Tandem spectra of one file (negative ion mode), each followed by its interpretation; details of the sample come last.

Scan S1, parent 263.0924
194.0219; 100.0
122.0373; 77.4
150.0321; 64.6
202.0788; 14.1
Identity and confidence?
Likely formula C14H16O5 ([M-H]-, ion C14H15O5-). (p = 0.99).
Ranked candidates for C14H16O5 [M-H]-: 8% CC(C)=CCOc1c(C)c(O)c2c(c1O)COC2=O (in silico); 3% CC(C)=CCOc1cc2c(c(O)c1C)C(=O)OC2O (in silico); 89% other

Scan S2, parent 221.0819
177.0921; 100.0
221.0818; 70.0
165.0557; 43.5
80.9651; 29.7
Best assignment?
Composition C12H13O4-; not identified further. (p = 1.00).

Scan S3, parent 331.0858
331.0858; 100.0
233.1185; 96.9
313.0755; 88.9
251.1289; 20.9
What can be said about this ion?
Assigned ions: 313.0755 C14H17O6S-, 233.1185 C14H17O3-. Best ion formula, uncertain: C14H19O7S-. (p = 0.78).
Ranked candidates for C14H20O7S [M-H]-: 10% O=C(O)CCCCCCc1cccc(OS(=O)(=O)O)c1CO (in silico); 90% other

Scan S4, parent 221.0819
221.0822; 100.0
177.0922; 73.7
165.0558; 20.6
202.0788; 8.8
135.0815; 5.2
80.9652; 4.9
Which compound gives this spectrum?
Fragment formulas: 177.0922 C11H13O2-, 165.0558 C9H9O3-, 135.0815 C9H11O-. Composition C12H13O4-; not identified further. (p = 1.00).

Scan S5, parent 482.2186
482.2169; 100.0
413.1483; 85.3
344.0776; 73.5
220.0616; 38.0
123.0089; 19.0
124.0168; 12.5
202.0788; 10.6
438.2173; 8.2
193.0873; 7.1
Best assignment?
Peaks explained: 344.0776 C17H14NO7-, 220.0616 C11H10NO4-, 193.0873 C11H13O3-. Best ion formula, uncertain: C27H32NO7-. (p = 0.50).

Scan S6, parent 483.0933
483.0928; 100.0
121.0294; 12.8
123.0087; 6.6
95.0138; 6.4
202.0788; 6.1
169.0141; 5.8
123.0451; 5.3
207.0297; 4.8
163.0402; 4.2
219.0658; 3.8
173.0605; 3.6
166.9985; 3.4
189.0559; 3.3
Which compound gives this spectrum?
C24H19O11- fits the precursor and fragments; [M-H]- of C24H20O11. Structure not assigned.

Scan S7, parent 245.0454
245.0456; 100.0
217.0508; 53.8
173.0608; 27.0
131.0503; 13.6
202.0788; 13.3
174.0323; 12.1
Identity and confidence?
Assigned ions: 217.0508 C12H9O4-, 173.0608 C11H9O2-, 131.0503 C9H7O-. Likely formula C13H10O5 ([M-H]-, ion C13H9O5-). (p = 0.99).

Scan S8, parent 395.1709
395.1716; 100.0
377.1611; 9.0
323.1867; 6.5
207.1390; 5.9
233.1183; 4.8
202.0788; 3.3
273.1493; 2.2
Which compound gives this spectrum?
Likely formula C20H28O8 ([M-H]-, ion C20H27O8-). (p = 0.89).

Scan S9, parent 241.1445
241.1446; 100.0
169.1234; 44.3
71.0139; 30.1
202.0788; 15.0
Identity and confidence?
Composition C13H21O4-; not identified further. (p = 1.00).

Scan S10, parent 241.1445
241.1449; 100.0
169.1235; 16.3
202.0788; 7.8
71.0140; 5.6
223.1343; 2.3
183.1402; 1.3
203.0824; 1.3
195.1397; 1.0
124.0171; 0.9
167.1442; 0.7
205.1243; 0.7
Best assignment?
Composition C13H21O4-; not identified further. (p = 1.00).

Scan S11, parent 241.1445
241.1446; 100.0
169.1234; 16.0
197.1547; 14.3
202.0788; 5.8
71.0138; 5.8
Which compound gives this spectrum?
Composition C13H21O4-; not identified further. (p = 1.00).

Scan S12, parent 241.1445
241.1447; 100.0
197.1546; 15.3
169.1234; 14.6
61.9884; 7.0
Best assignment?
Composition C13H21O4-; not identified further. (p = 0.99).

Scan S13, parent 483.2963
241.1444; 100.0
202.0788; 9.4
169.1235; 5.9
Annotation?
Composition C26H43O8-; not identified further. (p = 0.99).

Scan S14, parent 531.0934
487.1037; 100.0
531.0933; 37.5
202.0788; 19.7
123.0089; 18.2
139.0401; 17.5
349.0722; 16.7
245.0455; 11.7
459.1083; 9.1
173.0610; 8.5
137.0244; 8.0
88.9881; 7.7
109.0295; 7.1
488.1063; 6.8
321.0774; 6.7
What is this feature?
Fragment formulas: 487.1037 C27H19O9-, 349.0722 C20H13O6-, 139.0401 C7H7O3-. Likely formula C28H20O11 ([M-H]-, ion C28H19O11-). (p = 0.72).

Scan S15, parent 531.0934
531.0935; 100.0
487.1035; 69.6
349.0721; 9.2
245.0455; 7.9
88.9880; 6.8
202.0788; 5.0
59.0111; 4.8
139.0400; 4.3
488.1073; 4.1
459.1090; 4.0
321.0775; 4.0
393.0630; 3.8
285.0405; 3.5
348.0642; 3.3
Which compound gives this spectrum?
Likely formula C28H20O11 ([M-H]-, ion C28H19O11-). (p = 0.94).

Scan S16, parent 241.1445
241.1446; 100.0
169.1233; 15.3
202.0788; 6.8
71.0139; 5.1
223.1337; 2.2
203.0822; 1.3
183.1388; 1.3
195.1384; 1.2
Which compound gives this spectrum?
Fragment formulas: 223.1337 C13H19O3-, 169.1233 C10H17O2-, 71.0139 C3H3O2-. Composition C13H21O4-; not identified further. (p = 1.00).

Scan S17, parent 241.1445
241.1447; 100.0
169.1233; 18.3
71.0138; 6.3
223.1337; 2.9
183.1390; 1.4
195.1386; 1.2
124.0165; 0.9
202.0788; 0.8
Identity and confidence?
Composition C13H21O4-; not identified further. (p = 1.00).

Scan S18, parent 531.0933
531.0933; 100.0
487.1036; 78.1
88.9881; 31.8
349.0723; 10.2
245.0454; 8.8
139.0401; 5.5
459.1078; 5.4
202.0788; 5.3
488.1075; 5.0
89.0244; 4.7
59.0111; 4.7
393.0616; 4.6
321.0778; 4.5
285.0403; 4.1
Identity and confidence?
Likely formula C28H20O11 ([M-H]-, ion C28H19O11-). (p = 0.94).

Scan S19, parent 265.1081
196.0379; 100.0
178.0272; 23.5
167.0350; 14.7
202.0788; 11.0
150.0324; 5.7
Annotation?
Likely formula C14H18O5 ([M-H]-, ion C14H17O5-). (p = 0.99).

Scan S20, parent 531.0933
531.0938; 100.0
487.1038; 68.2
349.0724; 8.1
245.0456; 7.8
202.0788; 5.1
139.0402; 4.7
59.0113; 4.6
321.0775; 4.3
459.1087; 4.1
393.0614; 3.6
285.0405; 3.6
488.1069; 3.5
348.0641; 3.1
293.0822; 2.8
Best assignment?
Likely formula C28H20O11 ([M-H]-, ion C28H19O11-). (p = 0.93).
